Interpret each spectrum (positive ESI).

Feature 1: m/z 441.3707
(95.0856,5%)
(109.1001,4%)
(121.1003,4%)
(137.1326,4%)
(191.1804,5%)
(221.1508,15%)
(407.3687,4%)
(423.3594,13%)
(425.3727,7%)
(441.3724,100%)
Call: The ion is C30H49O2+. tR 799 s.
Peak assignments: 95.0856 C7H11+ | 109.1001 C8H13+ | 137.1326 C10H17+ | 191.1804 C14H23+ | 221.1508 C14H21O2+ | 423.3594 C30H47O+ (H2O lost) | 441.3724 C30H49O2+ precursor

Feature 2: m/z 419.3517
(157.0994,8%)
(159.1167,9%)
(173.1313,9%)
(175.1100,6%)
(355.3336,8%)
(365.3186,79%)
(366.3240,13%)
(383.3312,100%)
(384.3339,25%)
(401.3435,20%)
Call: The ion is C27H47O3+. Likely class: Steroids and steroid derivatives. tR 816 s.
Peak assignments: 157.0994 C12H13+ | 159.1167 C12H15+ | 173.1313 C13H17+ | 175.1100 C12H15O+ | 355.3336 C26H43+ (CH2O2 + H2O lost) | 365.3186 C27H41+ (3 H2O lost) | 383.3312 C27H43O+ (2 H2O lost) | 401.3435 C27H45O2+ (H2O lost)

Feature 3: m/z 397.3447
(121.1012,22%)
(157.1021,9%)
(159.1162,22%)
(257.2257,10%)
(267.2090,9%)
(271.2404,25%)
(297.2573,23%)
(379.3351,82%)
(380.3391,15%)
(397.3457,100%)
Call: The ion is C28H45O+. tR 817 s.
Peak assignments: 157.1021 C12H13+ | 159.1162 C12H15+ | 257.2257 C19H29+ | 267.2090 C20H27+ | 271.2404 C20H31+ | 297.2573 C22H33+ | 379.3351 C28H43+ (H2O lost) | 397.3457 C28H45O+ precursor

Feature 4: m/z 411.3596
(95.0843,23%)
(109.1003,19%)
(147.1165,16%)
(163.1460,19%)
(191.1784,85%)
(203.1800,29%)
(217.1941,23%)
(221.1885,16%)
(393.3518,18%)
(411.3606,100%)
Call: The ion is C29H47O+. Likely class: Prenol lipids. tR 778 s.
Peak assignments: 95.0843 C7H11+ | 109.1003 C8H13+ | 147.1165 C11H15+ | 163.1460 C12H19+ | 191.1784 C14H23+ | 203.1800 C15H23+ | 217.1941 C16H25+ | 221.1885 C15H25O+ | 393.3518 C29H45+ (H2O lost) | 411.3606 C29H47O+ precursor

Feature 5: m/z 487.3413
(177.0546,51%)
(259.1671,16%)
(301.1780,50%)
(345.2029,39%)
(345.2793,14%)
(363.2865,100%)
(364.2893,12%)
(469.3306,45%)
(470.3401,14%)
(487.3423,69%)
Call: The ion is C30H47O5+. tR 764 s.
Peak assignments: 177.0546 C10H9O3+ | 259.1671 C17H23O2+ | 301.1780 C19H25O3+ | 345.2029 C21H29O4+ | 345.2793 C23H37O2+ | 363.2865 C23H39O3+ | 469.3306 C30H45O4+ (H2O lost) | 487.3423 C30H47O5+ precursor

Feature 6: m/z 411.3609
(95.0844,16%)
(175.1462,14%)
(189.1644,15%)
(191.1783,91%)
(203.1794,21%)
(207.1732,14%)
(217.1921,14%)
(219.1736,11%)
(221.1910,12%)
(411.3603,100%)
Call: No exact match. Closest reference: Oleanolic acid, CC1(C)CCC2(C(=O)O)CCC3(C)C(=CCC4C5(C)CCC(O)C(C)(C)C5CCC43C)C2C1 ([M+H-H2O]+ 439.3571), shifted by -27.9949 (-CO). That gives C29H47O+. The scaffold is a hypothesis. tR 776 s.
Peak assignments: 95.0844 C7H11+ | 175.1462 C13H19+ | 189.1644 C14H21+ | 191.1783 C14H23+ | 203.1794 C15H23+ | 207.1732 C14H23O+ | 217.1921 C16H25+ | 219.1736 C15H23O+ | 221.1910 C15H25O+ | 411.3603 C29H47O+ precursor

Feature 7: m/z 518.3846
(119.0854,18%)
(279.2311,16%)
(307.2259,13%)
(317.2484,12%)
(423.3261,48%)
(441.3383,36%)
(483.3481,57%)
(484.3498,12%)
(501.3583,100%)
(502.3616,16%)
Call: C31H52NO5+; most likely C31H48O5 as [M+NH4]+. No structure assigned. tR 815 s.
Peak assignments: 119.0854 C9H11+ | 279.2311 C18H31O2+ | 307.2259 C19H31O3+ | 317.2484 C21H33O2+ | 423.3261 C29H43O2+ (C2H9NO3 lost) | 441.3383 C29H45O3+ (C2H7NO2 lost) | 483.3481 C31H47O4+ (H2O + NH3 lost) | 501.3583 C31H49O5+ (NH3 lost)

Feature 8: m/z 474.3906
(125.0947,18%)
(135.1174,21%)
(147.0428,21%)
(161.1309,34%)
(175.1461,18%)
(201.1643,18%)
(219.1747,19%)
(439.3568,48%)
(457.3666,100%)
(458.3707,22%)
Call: C30H52NO3+; most likely C30H48O3 as [M+NH4]+. No structure assigned. tR 782 s.
Peak assignments: 125.0947 C8H13O+ | 135.1174 C10H15+ | 147.0428 C9H7O2+ | 175.1461 C13H19+ | 201.1643 C15H21+ | 219.1747 C15H23O+ | 439.3568 C30H47O2+ (H2O + NH3 lost) | 457.3666 C30H49O3+ (NH3 lost)

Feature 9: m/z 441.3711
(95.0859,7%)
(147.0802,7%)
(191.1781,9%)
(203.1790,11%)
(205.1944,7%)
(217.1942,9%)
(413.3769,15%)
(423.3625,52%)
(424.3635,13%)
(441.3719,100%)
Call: The ion is C30H49O2+. Likely class: Prenol lipids. tR 814 s.
Peak assignments: 95.0859 C7H11+ | 147.0802 C10H11O+ | 191.1781 C14H23+ | 203.1790 C15H23+ | 205.1944 C15H25+ | 217.1942 C16H25+ | 413.3769 C29H49O+ (CO lost) | 423.3625 C30H47O+ (H2O lost) | 441.3719 C30H49O2+ precursor

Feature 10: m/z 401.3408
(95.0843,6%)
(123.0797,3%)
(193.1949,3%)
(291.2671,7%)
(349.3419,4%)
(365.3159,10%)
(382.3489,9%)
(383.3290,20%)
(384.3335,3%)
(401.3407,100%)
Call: The ion is C27H45O2+. Likely class: Steroids and steroid derivatives. tR 797 s.
Structure candidates for C27H44O2 [M+H]+, most likely first: alfacalcidol, C=C1C(=CC=C2CCCC3(C)C2CCC3C(C)CCCC(C)C)CC(O)CC1O (0.09) | 7-Oxocholesterol, CC(C)CCCC(C)C1CCC2C3C(=O)C=C4CC(O)CCC4(C)C3CCC12C (0.04) | not listed (0.87)
Peak assignments: 95.0843 C7H11+ | 123.0797 C8H11O+ | 193.1949 C14H25+ | 291.2671 C20H35O+ | 365.3159 C27H41+ (2 H2O lost) | 383.3290 C27H43O+ (H2O lost) | 401.3407 C27H45O2+ precursor

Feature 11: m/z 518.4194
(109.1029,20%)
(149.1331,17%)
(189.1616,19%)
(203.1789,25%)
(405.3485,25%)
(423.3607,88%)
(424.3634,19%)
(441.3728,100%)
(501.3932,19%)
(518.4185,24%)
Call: C32H56NO4+; most likely C32H52O4 as [M+NH4]+. No structure assigned. tR 794 s.
Peak assignments: 189.1616 C14H21+ | 203.1789 C15H23+ | 405.3485 C30H45+ | 423.3607 C30H47O+ (C2H9NO3 lost) | 441.3728 C30H49O2+ (C2H7NO2 lost) | 501.3932 C32H53O4+ (NH3 lost) | 518.4185 C32H56NO4+ precursor

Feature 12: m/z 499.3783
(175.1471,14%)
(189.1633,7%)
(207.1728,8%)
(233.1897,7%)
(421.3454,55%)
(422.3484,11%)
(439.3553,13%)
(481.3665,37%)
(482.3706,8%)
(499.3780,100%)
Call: The ion is C32H51O4+. tR 796 s.
Peak assignments: 175.1471 C13H19+ | 189.1633 C14H21+ | 207.1728 C14H23O+ | 233.1897 C16H25O+ | 421.3454 C30H45O+ (C2H6O3 lost) | 439.3553 C30H47O2+ (C2H4O2 lost) | 481.3665 C32H49O3+ (H2O lost) | 499.3780 C32H51O4+ precursor

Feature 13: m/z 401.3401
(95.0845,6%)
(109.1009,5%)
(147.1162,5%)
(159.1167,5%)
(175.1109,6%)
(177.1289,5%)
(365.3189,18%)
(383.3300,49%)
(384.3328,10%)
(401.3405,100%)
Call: The ion is C27H45O2+. Likely class: Steroids and steroid derivatives. tR 790 s.
Peak assignments: 95.0845 C7H11+ | 109.1009 C8H13+ | 147.1162 C11H15+ | 159.1167 C12H15+ | 175.1109 C12H15O+ | 177.1289 C12H17O+ | 365.3189 C27H41+ (2 H2O lost) | 383.3300 C27H43O+ (H2O lost) | 401.3405 C27H45O2+ precursor

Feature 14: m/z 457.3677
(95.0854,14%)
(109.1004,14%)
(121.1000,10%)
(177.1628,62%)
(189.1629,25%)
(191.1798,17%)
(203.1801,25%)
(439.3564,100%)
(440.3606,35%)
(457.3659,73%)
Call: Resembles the [M+H]+ spectrum of a known compound (C=C(C)C1CCC2(COC(C)=O)CCC3(C)C(CCC4C5(C)CCC(=O)C(C)(C)C5CCC43C)C12, m/z 483.3833); the precursor differs by -C2H2. Ion C30H49O3+, neutral C30H48O3. The link is tentative. tR 772 s.
Peak assignments: 95.0854 C7H11+ | 109.1004 C8H13+ | 177.1628 C13H21+ | 189.1629 C14H21+ | 191.1798 C14H23+ | 203.1801 C15H23+ | 439.3564 C30H47O2+ (H2O lost) | 457.3659 C30H49O3+ precursor

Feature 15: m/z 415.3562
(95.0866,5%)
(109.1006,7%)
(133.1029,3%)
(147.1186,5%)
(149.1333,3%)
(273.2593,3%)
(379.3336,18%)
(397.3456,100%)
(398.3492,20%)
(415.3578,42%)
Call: C28H47O2+; most likely C28H46O2 as [M+H]+. No structure assigned. Likely class: Steroids and steroid derivatives. tR 802 s.
Structure candidates for C28H46O2 [M+H]+, most likely first: C=C1C(=C(C)C=C2CCCC3(C)C2CCC3C(C)CCCC(C)C)CC(O)CC1O (0.24) | C=C1C(=CC=C2CCCC3(C)C2CCC3C(C)CCCC(C)C)CC(O)C(C)C1O (0.08) | CC(C)CCCC(C)C1CC(=O)C2(C)C3=CCC4CC(O)CCC4(C)C3CCC12C (0.06) | C=C1C(=CC=C2CCCC3(C)C2CCC3C(C)CCCC(C)(C)O)CC(O)CC1C (0.05) | C=C1CC(C)C(O)(O)CC1=CC=C1CCCC2(C)C1CCC2C(C)CCCC(C)C (0.05) | not listed (0.52)
Peak assignments: 95.0866 C7H11+ | 109.1006 C8H13+ | 379.3336 C28H43+ (2 H2O lost) | 397.3456 C28H45O+ (H2O lost) | 415.3578 C28H47O2+ precursor

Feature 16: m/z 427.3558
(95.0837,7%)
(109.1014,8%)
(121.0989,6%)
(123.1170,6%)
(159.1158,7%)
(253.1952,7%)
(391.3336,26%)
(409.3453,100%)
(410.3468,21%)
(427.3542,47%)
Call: The ion is C29H47O2+. Likely class: Steroids and steroid derivatives. tR 786 s.
Peak assignments: 95.0837 C7H11+ | 109.1014 C8H13+ | 123.1170 C9H15+ | 159.1158 C12H15+ | 253.1952 C19H25+ | 391.3336 C29H43+ (2 H2O lost) | 409.3453 C29H45O+ (H2O lost) | 427.3542 C29H47O2+ precursor

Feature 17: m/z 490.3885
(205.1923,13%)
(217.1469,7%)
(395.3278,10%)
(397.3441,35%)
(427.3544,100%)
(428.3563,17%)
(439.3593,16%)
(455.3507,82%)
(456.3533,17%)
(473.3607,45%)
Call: The ion is C30H52NO4+. tR 757 s.
Peak assignments: 205.1923 C15H25+ | 395.3278 C28H43O+ (C2H9NO3 lost) | 397.3441 C28H45O+ (C2H7NO3 lost) | 427.3544 C29H47O2+ (CH5NO2 lost) | 455.3507 C30H47O3+ (H2O + NH3 lost) | 473.3607 C30H49O4+ (NH3 lost)

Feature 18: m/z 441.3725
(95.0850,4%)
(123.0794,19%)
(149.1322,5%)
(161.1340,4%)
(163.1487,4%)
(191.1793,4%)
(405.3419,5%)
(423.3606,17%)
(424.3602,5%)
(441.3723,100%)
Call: The ion is C30H49O2+. Likely class: Prenol lipids. tR 776 s.
Peak assignments: 95.0850 C7H11+ | 123.0794 C8H11O+ | 163.1487 C12H19+ | 191.1793 C14H23+ | 423.3606 C30H47O+ (H2O lost) | 441.3723 C30H49O2+ precursor

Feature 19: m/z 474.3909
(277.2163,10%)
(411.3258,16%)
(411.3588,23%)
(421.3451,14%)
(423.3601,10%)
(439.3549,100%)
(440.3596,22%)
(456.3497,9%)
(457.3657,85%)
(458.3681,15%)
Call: C30H52NO3+; most likely C30H48O3 as [M+NH4]+. No structure assigned. tR 761 s.
Peak assignments: 277.2163 C18H29O2+ | 411.3258 C28H43O2+ (C2H9NO lost) | 411.3588 C29H47O+ (CH5NO2 lost) | 421.3451 C30H45O+ (2 H2O + NH3 lost) | 439.3549 C30H47O2+ (H2O + NH3 lost) | 457.3657 C30H49O3+ (NH3 lost)

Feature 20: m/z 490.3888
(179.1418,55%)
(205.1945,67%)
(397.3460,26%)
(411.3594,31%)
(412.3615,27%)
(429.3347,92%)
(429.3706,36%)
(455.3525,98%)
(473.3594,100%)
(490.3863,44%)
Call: C30H52NO4+; most likely C30H48O4 as [M+NH4]+. No structure assigned. tR 786 s.
Peak assignments: 179.1418 C12H19O+ | 205.1945 C15H25+ | 397.3460 C28H45O+ (C2H7NO3 lost) | 411.3594 C29H47O+ (CH5NO3 lost) | 429.3347 C28H45O3+ (C2H7NO lost) | 429.3706 C29H49O2+ (CH3NO2 lost) | 455.3525 C30H47O3+ (H2O + NH3 lost) | 473.3594 C30H49O4+ (NH3 lost) | 490.3863 C30H52NO4+ precursor

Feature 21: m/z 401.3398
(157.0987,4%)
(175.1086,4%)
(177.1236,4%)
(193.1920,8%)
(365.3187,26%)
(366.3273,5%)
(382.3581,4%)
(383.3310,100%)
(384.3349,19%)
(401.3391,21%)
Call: The ion is C27H45O2+. Likely class: Steroids and steroid derivatives. tR 765 s.
Peak assignments: 365.3187 C27H41+ (2 H2O lost) | 383.3310 C27H43O+ (H2O lost) | 401.3391 C27H45O2+ precursor

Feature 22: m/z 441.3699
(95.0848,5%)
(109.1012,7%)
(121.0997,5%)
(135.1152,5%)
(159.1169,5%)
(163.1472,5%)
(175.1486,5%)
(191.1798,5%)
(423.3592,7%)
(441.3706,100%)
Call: The ion is C30H49O2+. Likely class: Prenol lipids. tR 765 s.
Peak assignments: 95.0848 C7H11+ | 109.1012 C8H13+ | 135.1152 C10H15+ | 159.1169 C12H15+ | 163.1472 C12H19+ | 175.1486 C13H19+ | 191.1798 C14H23+ | 423.3592 C30H47O+ (H2O lost) | 441.3706 C30H49O2+ precursor

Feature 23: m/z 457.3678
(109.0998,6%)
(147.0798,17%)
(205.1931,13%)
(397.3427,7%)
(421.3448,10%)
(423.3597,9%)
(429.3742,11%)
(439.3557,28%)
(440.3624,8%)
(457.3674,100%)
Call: The ion is C30H49O3+. tR 812 s.
Peak assignments: 109.0998 C8H13+ | 147.0798 C10H11O+ | 205.1931 C15H25+ | 397.3427 C28H45O+ (C2H4O2 lost) | 421.3448 C30H45O+ (2 H2O lost) | 429.3742 C29H49O2+ (CO lost) | 439.3557 C30H47O2+ (H2O lost) | 457.3674 C30H49O3+ precursor

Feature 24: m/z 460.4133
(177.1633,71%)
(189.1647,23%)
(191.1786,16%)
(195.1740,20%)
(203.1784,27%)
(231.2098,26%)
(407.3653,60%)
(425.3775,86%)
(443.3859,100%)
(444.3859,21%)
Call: The ion is C30H54NO2+. tR 805 s.
Peak assignments: 177.1633 C13H21+ | 189.1647 C14H21+ | 191.1786 C14H23+ | 195.1740 C13H23O+ | 203.1784 C15H23+ | 231.2098 C17H27+ | 407.3653 C30H47+ (2 H2O + NH3 lost) | 425.3775 C30H49O+ (H2O + NH3 lost) | 443.3859 C30H51O2+ (NH3 lost) | 444.3859 C29H50NO2+ (CH4 lost)

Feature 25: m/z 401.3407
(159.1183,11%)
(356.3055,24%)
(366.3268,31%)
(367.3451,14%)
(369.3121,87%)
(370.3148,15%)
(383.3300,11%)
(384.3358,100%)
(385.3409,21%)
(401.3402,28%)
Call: The ion is C27H45O2+. tR 809 s.
Peak assignments: 159.1183 C12H15+ | 369.3121 C26H41O+ (CH4O lost) | 383.3300 C27H43O+ (H2O lost) | 401.3402 C27H45O2+ precursor

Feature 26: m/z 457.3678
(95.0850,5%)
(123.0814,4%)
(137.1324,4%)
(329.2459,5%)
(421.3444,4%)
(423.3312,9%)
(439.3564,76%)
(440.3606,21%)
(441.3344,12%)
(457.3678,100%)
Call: C30H49O3+; most likely C30H48O3 as [M+H]+. No structure assigned. tR 797 s.
Structure candidates for C30H48O3 [M+H]+, most likely first: Bryonolic acid, CC1(C(=O)O)CCC2(C)CCC3(C)C4=C(CCC3(C)C2C1)C1(C)CCC(O)C(C)(C)C1CC4 (0.22) | Beta-Peltoboykinolic Acid, CC1(C)CCC2(C)CCC3(C(=O)O)C(=CCC4C5(C)CCC(O)C(C)(C)C5CCC43C)C2C1 (0.11) | Polpunonic acid, CC1C(=O)CCC2C1(C)CCC1C2(C)CCC2(C)C3CC(C)(C(=O)O)CCC3(C)CCC12C (0.07) | Katonic acid, CC1(C(=O)O)CCC2(C)CCC3(C)C(=CCC4C5(C)CCC(O)C(C)(C)C5CCC43C)C2C1 (0.05) | not listed (0.55)
Peak assignments: 95.0850 C7H11+ | 123.0814 C8H11O+ | 137.1324 C10H17+ | 329.2459 C22H33O2+ | 421.3444 C30H45O+ (2 H2O lost) | 439.3564 C30H47O2+ (H2O lost) | 441.3344 C29H45O3+ (CH4 lost) | 457.3678 C30H49O3+ precursor

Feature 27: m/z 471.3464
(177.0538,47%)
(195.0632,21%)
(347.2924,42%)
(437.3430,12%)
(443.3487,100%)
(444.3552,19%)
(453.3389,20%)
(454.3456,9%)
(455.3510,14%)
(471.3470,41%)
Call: Tentative composition C30H47O4+. tR 774 s.
Peak assignments: 177.0538 C10H9O3+ | 195.0632 C10H11O4+ | 347.2924 C23H39O2+ | 443.3487 C29H47O3+ (CO lost) | 453.3389 C30H45O3+ (H2O lost) | 471.3470 C30H47O4+ precursor

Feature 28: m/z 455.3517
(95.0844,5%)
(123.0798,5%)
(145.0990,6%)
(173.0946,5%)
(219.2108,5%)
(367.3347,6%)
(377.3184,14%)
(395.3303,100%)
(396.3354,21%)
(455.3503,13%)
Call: The ion is C30H47O3+. tR 804 s.
Peak assignments: 95.0844 C7H11+ | 123.0798 C8H11O+ | 145.0990 C11H13+ | 173.0946 C12H13O+ | 219.2108 C16H27+ | 367.3347 C27H43+ (C3H4O3 lost) | 377.3184 C28H41+ (C2H6O3 lost) | 395.3303 C28H43O+ (C2H4O2 lost) | 455.3503 C30H47O3+ precursor

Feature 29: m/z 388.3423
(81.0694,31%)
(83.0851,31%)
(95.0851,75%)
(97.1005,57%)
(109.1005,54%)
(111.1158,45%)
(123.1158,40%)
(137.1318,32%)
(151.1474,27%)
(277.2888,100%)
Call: C22H46NO4+; most likely C22H42O4 as [M+NH4]+. No structure assigned. tR 753 s.
Peak assignments: 81.0694 C6H9+ | 83.0851 C6H11+ | 95.0851 C7H11+ | 97.1005 C7H13+ | 109.1005 C8H13+ | 111.1158 C8H15+ | 123.1158 C9H15+ | 137.1318 C10H17+ | 151.1474 C11H19+ | 277.2888 C20H37+

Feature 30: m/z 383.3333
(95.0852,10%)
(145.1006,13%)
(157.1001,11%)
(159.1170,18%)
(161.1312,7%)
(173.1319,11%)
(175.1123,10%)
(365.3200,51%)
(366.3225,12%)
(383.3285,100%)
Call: The ion is C27H43O+. Likely class: Steroids and steroid derivatives. tR 816 s.
Peak assignments: 95.0852 C7H11+ | 145.1006 C11H13+ | 157.1001 C12H13+ | 159.1170 C12H15+ | 173.1319 C13H17+ | 175.1123 C12H15O+ | 365.3200 C27H41+ (H2O lost) | 383.3285 C27H43O+ precursor

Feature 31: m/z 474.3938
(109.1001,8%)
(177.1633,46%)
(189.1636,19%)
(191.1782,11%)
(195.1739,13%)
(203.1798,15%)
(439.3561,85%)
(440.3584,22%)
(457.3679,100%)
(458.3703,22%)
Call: C30H52NO3+; most likely C30H48O3 as [M+NH4]+. No structure assigned. tR 768 s.
Peak assignments: 109.1001 C8H13+ | 177.1633 C13H21+ | 189.1636 C14H21+ | 191.1782 C14H23+ | 195.1739 C13H23O+ | 203.1798 C15H23+ | 439.3561 C30H47O2+ (H2O + NH3 lost) | 457.3679 C30H49O3+ (NH3 lost)

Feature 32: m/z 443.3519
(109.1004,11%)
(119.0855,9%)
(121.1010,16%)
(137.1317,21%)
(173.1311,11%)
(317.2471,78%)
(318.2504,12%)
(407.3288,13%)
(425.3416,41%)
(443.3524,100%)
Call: The ion is C29H47O3+. tR 794 s.
Peak assignments: 109.1004 C8H13+ | 119.0855 C9H11+ | 137.1317 C10H17+ | 173.1311 C13H17+ | 317.2471 C21H33O2+ | 407.3288 C29H43O+ (2 H2O lost) | 425.3416 C29H45O2+ (H2O lost) | 443.3524 C29H47O3+ precursor

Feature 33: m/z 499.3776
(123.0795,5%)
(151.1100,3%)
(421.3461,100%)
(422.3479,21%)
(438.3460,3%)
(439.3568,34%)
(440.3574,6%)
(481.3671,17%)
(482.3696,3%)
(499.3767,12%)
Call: The ion is C32H51O4+. tR 812 s.
Peak assignments: 123.0795 C8H11O+ | 421.3461 C30H45O+ (C2H6O3 lost) | 439.3568 C30H47O2+ (C2H4O2 lost) | 481.3671 C32H49O3+ (H2O lost) | 499.3767 C32H51O4+ precursor

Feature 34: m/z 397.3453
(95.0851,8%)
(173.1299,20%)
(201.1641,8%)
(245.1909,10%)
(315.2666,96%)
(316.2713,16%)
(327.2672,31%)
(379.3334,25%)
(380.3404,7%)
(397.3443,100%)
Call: The ion is C28H45O+. tR 785 s.
Structure candidates for C28H44O [M+H]+, most likely first: Vitamin D2, C=C1CCC(O)CC1=CC=C1CCCC2(C)C1CCC2C(C)C=CC(C)C(C)C (0.07) | 3-dehydro-4-methylzymosterol, CC(C)=CCCC(C)C1CCC2C3=C(CCC21C)C1(C)CCC(=O)C(C)C1CC3 (0.06) | C=C1CC2(CCC3(CCCC3)C2)C2OC2(C)CCC2C1CC2(C)C1CCCCC1 (0.05) | C=CCCC(C)C1CCC2(C)C3=C(CCC12C)C1(C)CCC(=O)C(C)(C)C1CC3 (0.04) | C=C(C)C(C)CCC(C)C1CCC2C3=CC=C4CC(O)CCC4(C)C3CCC21C (0.03) | not listed (0.75)
Peak assignments: 95.0851 C7H11+ | 201.1641 C15H21+ | 245.1909 C17H25O+ | 315.2666 C22H35O+ (C6H10 lost) | 327.2672 C23H35O+ (C5H10 lost) | 379.3334 C28H43+ (H2O lost) | 397.3443 C28H45O+ precursor

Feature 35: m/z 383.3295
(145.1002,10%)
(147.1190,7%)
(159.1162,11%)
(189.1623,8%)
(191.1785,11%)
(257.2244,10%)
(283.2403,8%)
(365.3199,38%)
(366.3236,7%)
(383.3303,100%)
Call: The ion is C27H43O+. tR 761 s.
Peak assignments: 145.1002 C11H13+ | 159.1162 C12H15+ | 189.1623 C14H21+ | 191.1785 C14H23+ | 257.2244 C19H29+ | 283.2403 C21H31+ | 365.3199 C27H41+ (H2O lost) | 383.3303 C27H43O+ precursor

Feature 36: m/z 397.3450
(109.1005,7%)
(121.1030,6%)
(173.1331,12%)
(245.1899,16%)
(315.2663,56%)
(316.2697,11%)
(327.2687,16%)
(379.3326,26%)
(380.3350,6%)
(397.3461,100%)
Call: The ion is C28H45O+. tR 788 s.
Structure candidates for C28H44O [M+H]+, most likely first: Vitamin D2, C=C1CCC(O)CC1=CC=C1CCCC2(C)C1CCC2C(C)C=CC(C)C(C)C (0.07) | 3-dehydro-4-methylzymosterol, CC(C)=CCCC(C)C1CCC2C3=C(CCC21C)C1(C)CCC(=O)C(C)C1CC3 (0.06) | C=C1CC2(CCC3(CCCC3)C2)C2OC2(C)CCC2C1CC2(C)C1CCCCC1 (0.05) | C=CCCC(C)C1CCC2(C)C3=C(CCC12C)C1(C)CCC(=O)C(C)(C)C1CC3 (0.04) | C=C(C)C(C)CCC(C)C1CCC2C3=CC=C4CC(O)CCC4(C)C3CCC21C (0.03) | not listed (0.75)
Peak assignments: 109.1005 C8H13+ | 173.1331 C13H17+ | 245.1899 C17H25O+ | 315.2663 C22H35O+ (C6H10 lost) | 327.2687 C23H35O+ (C5H10 lost) | 379.3326 C28H43+ (H2O lost) | 397.3461 C28H45O+ precursor

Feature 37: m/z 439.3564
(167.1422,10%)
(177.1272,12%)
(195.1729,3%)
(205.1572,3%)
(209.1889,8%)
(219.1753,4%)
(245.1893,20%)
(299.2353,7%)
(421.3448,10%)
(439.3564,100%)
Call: Tentative composition C30H47O2+. tR 813 s.
Peak assignments: 167.1422 C11H19O+ | 177.1272 C12H17O+ | 195.1729 C13H23O+ | 205.1572 C14H21O+ | 209.1889 C14H25O+ | 219.1753 C15H23O+ | 245.1893 C17H25O+ | 299.2353 C21H31O+ | 421.3448 C30H45O+ (H2O lost) | 439.3564 C30H47O2+ precursor

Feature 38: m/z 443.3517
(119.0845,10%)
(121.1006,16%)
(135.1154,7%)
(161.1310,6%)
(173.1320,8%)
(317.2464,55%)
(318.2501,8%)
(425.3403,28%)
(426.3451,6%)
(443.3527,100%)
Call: The ion is C29H47O3+. tR 778 s.
Peak assignments: 119.0845 C9H11+ | 135.1154 C10H15+ | 173.1320 C13H17+ | 317.2464 C21H33O2+ | 425.3403 C29H45O2+ (H2O lost) | 443.3527 C29H47O3+ precursor

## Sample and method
Source: Euphorbia milii
Mass spectrometer: Maxis II q-TOF
Study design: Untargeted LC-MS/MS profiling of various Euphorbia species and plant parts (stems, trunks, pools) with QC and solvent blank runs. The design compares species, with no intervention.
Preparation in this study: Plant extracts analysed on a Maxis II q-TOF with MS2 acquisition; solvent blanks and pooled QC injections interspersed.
Dataset: Various plant parts
